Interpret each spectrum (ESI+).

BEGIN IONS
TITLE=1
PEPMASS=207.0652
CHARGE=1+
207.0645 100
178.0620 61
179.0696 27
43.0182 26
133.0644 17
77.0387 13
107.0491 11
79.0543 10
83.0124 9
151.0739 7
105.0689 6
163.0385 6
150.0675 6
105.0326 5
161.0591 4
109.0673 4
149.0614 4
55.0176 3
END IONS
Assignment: Composition C11H11O4+; not identified further. Confidence 1.00.
Fragment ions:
  43.0182 = C2H3O+
  55.0176 = C3H3O+
  77.0387 = C6H5+
  79.0543 = C6H7+
  83.0124 = C4H3O2+
  105.0326 = C7H5O+
  105.0689 = C8H9+
  107.0491 = C7H7O+
  133.0644 = C9H9O+
  161.0591 = C10H9O2+
  163.0385 = C9H7O3+
  178.0620 = C10H10O3+•
  179.0696 = C10H11O3+
  207.0645 = C11H11O4+ (precursor)

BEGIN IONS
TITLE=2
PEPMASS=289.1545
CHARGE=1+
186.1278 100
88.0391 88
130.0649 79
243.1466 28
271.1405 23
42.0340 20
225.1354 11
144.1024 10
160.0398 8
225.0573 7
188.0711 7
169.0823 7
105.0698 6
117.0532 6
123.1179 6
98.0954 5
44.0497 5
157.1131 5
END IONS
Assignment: Likely formula C16H20N2O3 ([M+H]+, ion C16H21N2O3+). Confidence 0.94.
Fragment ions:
  42.0340 = C2H4N+
  44.0497 = C2H6N+
  88.0391 = C3H6NO2+
  98.0954 = C6H12N+
  105.0698 = C8H9+
  130.0649 = C9H8N+
  144.1024 = C7H14NO2+
  160.0398 = C9H6NO2+
  186.1278 = C13H16N+
  188.0711 = C11H10NO2+
  225.1354 = C12H19NO3+•
Structure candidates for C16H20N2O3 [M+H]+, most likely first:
  CC(C)CC(NCC(=O)c1c[nH]c2ccccc12)C(=O)O (in silico) (17%)
  something else (83%)

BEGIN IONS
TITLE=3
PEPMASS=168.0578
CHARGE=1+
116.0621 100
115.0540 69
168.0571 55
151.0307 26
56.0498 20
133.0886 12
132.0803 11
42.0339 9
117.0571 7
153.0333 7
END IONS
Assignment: Likely formula C9H10ClN ([M+H]+, ion C9H11ClN+). Likely class: Benzene and substituted derivatives. Confidence 0.75.
Fragment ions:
  42.0339 = C2H4N+
  56.0498 = C3H6N+
  116.0621 = C9H8+•
  132.0803 = C9H10N+
  151.0307 = C9H8Cl+
  168.0571 = C9H11ClN+ (precursor)

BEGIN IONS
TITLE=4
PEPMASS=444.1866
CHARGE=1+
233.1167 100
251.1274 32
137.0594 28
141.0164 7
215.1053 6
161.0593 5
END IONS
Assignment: Likely formula C20H26O10 ([M+NH4]+, ion C20H30NO10+). Likely class: Organooxygen compounds. Confidence 0.94.
Fragment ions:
  137.0594 = C8H9O2+
  161.0593 = C10H9O2+
  233.1167 = C14H17O3+
  251.1274 = C14H19O4+
Structure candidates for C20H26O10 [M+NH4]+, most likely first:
  delta-CEHC glucuronide, Cc1cc(OC2OC(C(=O)O)C(O)C(O)C2O)cc2c1OC(C)(CCC(=O)O)CC2 (13%)
  something else (87%)

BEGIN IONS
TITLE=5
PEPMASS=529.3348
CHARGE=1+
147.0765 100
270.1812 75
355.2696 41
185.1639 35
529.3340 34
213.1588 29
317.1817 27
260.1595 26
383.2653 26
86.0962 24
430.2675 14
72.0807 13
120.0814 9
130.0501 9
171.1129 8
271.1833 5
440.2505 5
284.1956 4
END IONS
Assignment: Likely formula C24H44N6O7 ([M+H]+, ion C24H45N6O7+). Likely class: Polypeptides. Confidence 0.90.
Fragment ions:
  72.0807 = C4H10N+
  86.0962 = C5H12N+
  120.0814 = C8H10N+
  130.0501 = C5H8NO3+
  147.0765 = C5H11N2O3+
  171.1129 = C8H15N2O2+
  185.1639 = C10H21N2O+
  213.1588 = C11H21N2O2+
  260.1595 = C11H22N3O4+
  270.1812 = C13H24N3O3+
  284.1956 = C14H26N3O3+
  317.1817 = C13H25N4O5+
  355.2696 = C18H35N4O3+
  383.2653 = C19H35N4O4+
  440.2505 = C20H34N5O6+
  529.3340 = C24H45N6O7+ (precursor)

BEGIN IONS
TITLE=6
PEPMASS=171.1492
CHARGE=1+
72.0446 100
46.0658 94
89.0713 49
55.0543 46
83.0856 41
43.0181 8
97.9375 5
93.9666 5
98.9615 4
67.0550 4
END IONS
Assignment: Best structure, with high confidence: 3-Cyclohexyl-1,1-dimethylurea, CN(C)C(=O)NC1CCCCC1 (C9H18N2O, [M+H]+). Likely class: Organic carbonic acids and derivatives. Confidence 0.91.
Fragment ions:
  43.0181 = C2H3O+
  46.0658 = C2H8N+
  55.0543 = C4H7+
  67.0550 = C5H7+
  72.0446 = C3H6NO+
  83.0856 = C6H11+ (*C1CCCCC1)
  89.0713 = C3H9N2O+
Structure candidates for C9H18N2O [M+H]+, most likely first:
  3-Cyclohexyl-1,1-dimethylurea, CN(C)C(=O)NC1CCCCC1 (91%)
  something else (9%)

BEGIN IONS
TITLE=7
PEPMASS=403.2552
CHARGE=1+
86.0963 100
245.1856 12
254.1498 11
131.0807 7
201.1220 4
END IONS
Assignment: Likely formula C18H34N4O6 ([M+H]+, ion C18H35N4O6+). Likely class: Polypeptides. Confidence 0.97.
Fragment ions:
  86.0963 = C5H12N+
  131.0807 = C5H11N2O2+
  245.1856 = C12H25N2O3+
  254.1498 = C12H20N3O3+

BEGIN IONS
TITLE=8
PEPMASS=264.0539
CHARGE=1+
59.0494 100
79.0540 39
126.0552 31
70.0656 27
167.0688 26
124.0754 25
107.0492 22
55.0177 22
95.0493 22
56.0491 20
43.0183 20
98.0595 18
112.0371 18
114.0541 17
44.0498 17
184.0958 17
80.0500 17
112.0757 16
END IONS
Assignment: Composition C9H14NO6S+; not identified further. This ion alone may not settle the call. Confidence 0.96.
Fragment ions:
  43.0183 = C2H3O+
  44.0498 = C2H6N+
  55.0177 = C3H3O+
  56.0491 = C3H6N+
  59.0494 = C3H7O+
  70.0656 = C4H8N+
  79.0540 = C6H7+
  80.0500 = C5H6N+
  95.0493 = C6H7O+
  98.0595 = C5H8NO+
  107.0492 = C7H7O+
  112.0757 = C6H10NO+
  114.0541 = C5H8NO2+
  124.0754 = C7H10NO+
  126.0552 = C6H8NO2+
  184.0958 = C9H14NO3+

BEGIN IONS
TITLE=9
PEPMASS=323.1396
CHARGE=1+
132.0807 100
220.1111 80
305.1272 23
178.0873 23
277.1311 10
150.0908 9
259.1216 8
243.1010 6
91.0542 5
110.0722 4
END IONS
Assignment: Likely formula C19H18N2O3 ([M+H]+, ion C19H19N2O3+). Confidence 0.89.
Fragment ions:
  91.0542 = C7H7+
  132.0807 = C9H10N+
  150.0908 = C9H12NO+
  220.1111 = C16H14N+
  243.1010 = C15H15O3+
  259.1216 = C18H15N2+
  305.1272 = C19H17N2O2+
Structure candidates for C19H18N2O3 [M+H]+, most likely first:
  O=C(CNC(Cc1ccccc1)C(=O)O)c1c[nH]c2ccccc12 (in silico) (19%)
  something else (81%)

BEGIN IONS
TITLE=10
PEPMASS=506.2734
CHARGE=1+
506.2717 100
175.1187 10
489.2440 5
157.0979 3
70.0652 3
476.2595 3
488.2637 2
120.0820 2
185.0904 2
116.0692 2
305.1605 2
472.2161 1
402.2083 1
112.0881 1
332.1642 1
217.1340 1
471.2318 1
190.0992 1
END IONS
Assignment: Likely formula C23H35N7O6 ([M+H]+, ion C23H36N7O6+). Likely class: Polypeptides. Confidence 0.99.
Fragment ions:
  70.0652 = C4H8N+
  157.0979 = C7H13N2O2+
  175.1187 = C6H15N4O2+
  185.0904 = C6H11N5O2+•
  217.1340 = C13H17N2O+
  305.1605 = C15H21N4O3+
  402.2083 = C15H28N7O6+
  476.2595 = C22H34N7O5+
  489.2440 = C23H33N6O6+
  506.2717 = C23H36N7O6+ (precursor)
Structure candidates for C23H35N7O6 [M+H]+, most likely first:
  N=C(N)NCCCC(NC(=O)C(Cc1ccccc1)NC(=O)C1CCCN1C(=O)C(N)CO)C(=O)O (in silico) (18%)
  something else (82%)

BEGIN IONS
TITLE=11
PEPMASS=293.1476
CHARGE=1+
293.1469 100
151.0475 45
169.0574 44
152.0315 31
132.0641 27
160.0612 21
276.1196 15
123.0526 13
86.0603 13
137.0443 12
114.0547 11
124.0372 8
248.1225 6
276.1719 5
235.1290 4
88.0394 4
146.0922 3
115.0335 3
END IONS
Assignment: Likely formula C13H22N2O4 ([M+Na]+, ion C13H22N2NaO4+). Likely class: Carboxylic acids and derivatives. Confidence 0.96.
Fragment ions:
  86.0603 = C4H8NO+
  88.0394 = C3H6NO2+
  114.0547 = C5H8NO2+
  123.0526 = C4H8N2NaO+
  124.0372 = C4H7NNaO2+
  151.0475 = C5H8N2NaO2+
  152.0315 = C5H7NNaO3+
  160.0612 = C6H10NO4+
  169.0574 = C5H10N2NaO3+
  276.1196 = C13H19NNaO4+
  293.1469 = C13H22N2NaO4+ (precursor)

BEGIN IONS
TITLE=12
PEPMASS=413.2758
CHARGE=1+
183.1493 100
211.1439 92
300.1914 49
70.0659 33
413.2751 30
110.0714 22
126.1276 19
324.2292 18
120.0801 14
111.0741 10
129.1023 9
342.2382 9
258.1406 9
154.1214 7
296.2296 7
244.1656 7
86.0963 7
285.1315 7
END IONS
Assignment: Likely formula C20H36N4O5 ([M+H]+, ion C20H37N4O5+). Likely class: Polypeptides. Confidence 0.94.
Fragment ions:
  70.0659 = C4H8N+
  86.0963 = C5H12N+
  110.0714 = C5H8N3+
  120.0801 = C8H10N+
  126.1276 = C8H16N+
  129.1023 = C6H13N2O+
  183.1493 = C10H19N2O+
  211.1439 = C11H19N2O2+
  244.1656 = C11H22N3O3+
  300.1914 = C14H26N3O4+
  342.2382 = C17H32N3O4+
  413.2751 = C20H37N4O5+ (precursor)
Structure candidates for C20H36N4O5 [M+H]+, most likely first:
  CCC(C)C(NC(=O)C1CCCN1C(=O)C(N)CC(C)C)C(=O)NC(C)C(=O)O (in silico) (4%)
  CCC(C)C(N)C(=O)N1CCCC1C(=O)NC(C(=O)NC(C)C(=O)O)C(C)CC (in silico) (4%)
  CC(C)CC(N)C(=O)N1CCCC1C(=O)NC(CC(C)C)C(=O)NC(C)C(=O)O (in silico) (4%)
  something else (88%)

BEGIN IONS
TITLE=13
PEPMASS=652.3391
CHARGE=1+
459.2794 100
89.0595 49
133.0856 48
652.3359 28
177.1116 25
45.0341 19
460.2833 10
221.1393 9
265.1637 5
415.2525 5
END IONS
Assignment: Likely formula C26H50O17 ([M+NH4]+, ion C26H54NO17+). Confidence 0.93.
Fragment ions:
  45.0341 = C2H5O+
  89.0595 = C4H9O2+
  133.0856 = C6H13O3+
  177.1116 = C8H17O4+
  265.1637 = C12H25O6+
  415.2525 = C18H39O10+
  459.2794 = C20H43O11+
  652.3359 = C26H54NO17+ (precursor)
Structure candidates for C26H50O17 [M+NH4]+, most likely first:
  O=C(O)C1OC(OCCOCCOCCOCCOCCOCCOCCOCCOCCOCCO)C(O)C(O)C1O (in silico) (18%)
  something else (82%)

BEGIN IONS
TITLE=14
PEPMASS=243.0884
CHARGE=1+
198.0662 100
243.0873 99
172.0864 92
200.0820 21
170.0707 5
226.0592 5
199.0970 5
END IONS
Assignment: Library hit: lumichrome; C12H10N4O2; [M+H]+; Cc1cc2nc3[nH]c(=O)[nH]c(=O)c3nc2cc1C. Compound class: Pteridines and derivatives. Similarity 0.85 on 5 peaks.
Fragment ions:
  172.0864 = C10H10N3+
  198.0662 = C11H8N3O+
  200.0820 = C11H10N3O+
  243.0873 = C12H11N4O2+ (precursor)

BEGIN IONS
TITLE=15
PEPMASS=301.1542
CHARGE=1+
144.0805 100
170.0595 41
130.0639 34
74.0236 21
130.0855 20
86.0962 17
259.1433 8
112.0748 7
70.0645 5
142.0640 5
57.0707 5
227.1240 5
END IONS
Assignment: Composition C17H21N2O3+; not identified further. Confidence 0.99.
Fragment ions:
  57.0707 = C4H9+
  70.0645 = C4H8N+
  74.0236 = C2H4NO2+
  86.0962 = C5H12N+
  112.0748 = C6H10NO+
  130.0855 = C6H12NO2+
  142.0640 = C10H8N+
  144.0805 = C10H10N+
  170.0595 = C11H8NO+
  259.1433 = C15H19N2O2+

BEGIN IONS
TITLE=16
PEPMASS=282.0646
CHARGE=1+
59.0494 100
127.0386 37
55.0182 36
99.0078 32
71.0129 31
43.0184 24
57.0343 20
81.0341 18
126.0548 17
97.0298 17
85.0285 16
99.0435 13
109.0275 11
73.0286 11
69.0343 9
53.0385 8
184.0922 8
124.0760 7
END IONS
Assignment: Likely formula C9H15NO7S ([M+H]+, ion C9H16NO7S+). Confidence 0.91.
Fragment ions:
  43.0184 = C2H3O+
  53.0385 = C4H5+
  55.0182 = C3H3O+
  57.0343 = C3H5O+
  59.0494 = C3H7O+
  69.0343 = C4H5O+
  71.0129 = C3H3O2+
  73.0286 = C3H5O2+
  81.0341 = C5H5O+
  85.0285 = C4H5O2+
  99.0078 = C4H3O3+
  99.0435 = C5H7O2+
  109.0275 = C6H5O2+
  124.0760 = C7H10NO+
  126.0548 = C6H8NO2+
  127.0386 = C6H7O3+
Structure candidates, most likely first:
  CC1(C)OC2C3OC3COC2(COS(N)(=O)=O)O1 as [M+H]+ (26%)
  CC1(C)OC2C(O)C(O)COC2(COS(N)(=O)=O)O1 as [M+H-H2O]+ (12%)
  CC1(C)OC2C3OCC(O3)C(OS(N)(=O)=O)C2O1 as [M+H]+ (6%)
  CC1(C)OC2C3OS(=O)(=O)OC3COC2(CN)O1 as [M+H]+ (6%)
  CC1(C)OC2COC(O)(COS(N)(=O)=O)C(O)C2O1 as [M+H-H2O]+ (4%)
  something else (46%)

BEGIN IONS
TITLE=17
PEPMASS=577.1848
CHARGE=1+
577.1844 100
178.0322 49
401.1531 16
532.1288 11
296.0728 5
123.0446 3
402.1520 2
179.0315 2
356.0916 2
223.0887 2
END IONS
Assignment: Likely formula C27H32N2O10S ([M+H]+, ion C27H33N2O10S+). Confidence 0.95.
Fragment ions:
  123.0446 = C7H7O2+
  178.0322 = C9H8NOS+
  296.0728 = C17H14NO2S+
  401.1531 = C21H25N2O4S+
  402.1520 = C25H24NO2S+
  532.1288 = C25H26NO10S+
  577.1844 = C27H33N2O10S+ (precursor)
Structure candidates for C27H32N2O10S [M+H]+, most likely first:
  CC(=O)OC1C(=O)N(CCN(C)C)c2ccccc2SC1c1ccc(OC2OC(C(=O)O)C(O)C(O)C2O)cc1 (in silico) (21%)
  something else (79%)

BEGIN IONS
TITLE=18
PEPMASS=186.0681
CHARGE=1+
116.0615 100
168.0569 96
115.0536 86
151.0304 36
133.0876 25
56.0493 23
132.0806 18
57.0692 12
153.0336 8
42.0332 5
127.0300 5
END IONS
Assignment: Likely formula C9H12ClNO ([M+H]+, ion C9H13ClNO+). Likely class: Benzene and substituted derivatives. Confidence 0.94.
Fragment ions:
  42.0332 = C2H4N+
  56.0493 = C3H6N+
  57.0692 = C4H9+
  116.0615 = C9H8+•
  127.0300 = C7H8Cl+
  132.0806 = C9H10N+
  151.0304 = C9H8Cl+
  168.0569 = C9H11ClN+
Structure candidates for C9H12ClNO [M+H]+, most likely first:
  2-amino-1-(4-chlorophenyl)propan-1-ol, CC(N)C(O)c1ccc(Cl)cc1 (8%)
  2-amino-1-(3-chlorophenyl)propan-1-ol, CC(N)C(O)c1cccc(Cl)c1 (5%)
  something else (87%)

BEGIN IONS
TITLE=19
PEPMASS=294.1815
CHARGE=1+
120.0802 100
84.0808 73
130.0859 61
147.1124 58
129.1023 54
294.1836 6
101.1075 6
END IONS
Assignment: Composition C15H24N3O3+; not identified further. Likely class: Carboxylic acids and derivatives. Confidence 1.00.
Fragment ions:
  84.0808 = C5H10N+
  101.1075 = C5H13N2+
  120.0802 = C8H10N+
  129.1023 = C6H13N2O+
  130.0859 = C6H12NO2+
  147.1124 = C6H15N2O2+
  294.1836 = C15H24N3O3+ (precursor)

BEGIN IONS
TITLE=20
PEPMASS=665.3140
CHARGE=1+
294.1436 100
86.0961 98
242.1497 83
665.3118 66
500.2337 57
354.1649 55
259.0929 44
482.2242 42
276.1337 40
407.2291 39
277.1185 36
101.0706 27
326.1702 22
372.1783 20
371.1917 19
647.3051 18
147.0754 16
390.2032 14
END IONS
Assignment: Likely formula C30H44N6O11 ([M+H]+, ion C30H45N6O11+). Likely class: Carboxylic acids and derivatives. Confidence 0.98.
Fragment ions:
  86.0961 = C5H12N+
  101.0706 = C4H9N2O+
  147.0754 = C5H11N2O3+
  242.1497 = C11H20N3O3+
  276.1337 = C14H18N3O3+
  294.1436 = C14H20N3O4+
  326.1702 = C15H24N3O5+
  354.1649 = C16H24N3O6+
  407.2291 = C20H31N4O5+
  482.2242 = C21H32N5O8+
  500.2337 = C21H34N5O9+
  647.3051 = C30H43N6O10+
  665.3118 = C30H45N6O11+ (precursor)
Structure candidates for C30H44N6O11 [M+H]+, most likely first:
  CC(C)CC(NC(=O)C(CCC(=O)O)NC(=O)C(N)CCC(=O)O)C(=O)NC(CCC(N)=O)C(=O)NC(Cc1ccccc1)C(=O)O (in silico) (22%)
  something else (78%)

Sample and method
Source: Homo sapiens
MS platform: 6545 Q-TOF LC/MS
Sample: dose: 50 uL injection
Dataset: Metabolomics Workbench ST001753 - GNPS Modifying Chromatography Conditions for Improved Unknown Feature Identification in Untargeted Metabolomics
